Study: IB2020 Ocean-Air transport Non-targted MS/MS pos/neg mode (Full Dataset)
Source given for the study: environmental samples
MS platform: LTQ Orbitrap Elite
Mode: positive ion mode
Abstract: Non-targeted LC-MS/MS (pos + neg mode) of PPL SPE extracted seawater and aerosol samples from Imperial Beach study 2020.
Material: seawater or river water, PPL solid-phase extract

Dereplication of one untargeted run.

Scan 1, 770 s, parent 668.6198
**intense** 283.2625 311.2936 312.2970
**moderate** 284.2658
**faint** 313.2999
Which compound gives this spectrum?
Main product ions: 311.2936 C20H39O2+, 283.2625 C18H35O2+. Best ion formula, uncertain: C41H82NO5+.

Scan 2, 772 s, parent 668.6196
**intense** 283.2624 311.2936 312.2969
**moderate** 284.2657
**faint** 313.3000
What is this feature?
Assigned ions: 311.2936 C20H39O2+, 283.2624 C18H35O2+. Best ion formula, uncertain: C41H82NO5+.

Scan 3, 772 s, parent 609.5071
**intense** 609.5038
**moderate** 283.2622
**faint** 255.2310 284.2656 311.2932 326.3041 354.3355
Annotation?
Unknown.

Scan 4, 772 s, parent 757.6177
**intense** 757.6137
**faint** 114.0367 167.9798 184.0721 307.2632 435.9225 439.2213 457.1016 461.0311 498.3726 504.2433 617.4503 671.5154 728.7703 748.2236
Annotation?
No annotation.

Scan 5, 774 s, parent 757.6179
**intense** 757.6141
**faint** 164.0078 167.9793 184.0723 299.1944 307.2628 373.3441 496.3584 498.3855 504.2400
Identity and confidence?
Unassigned.
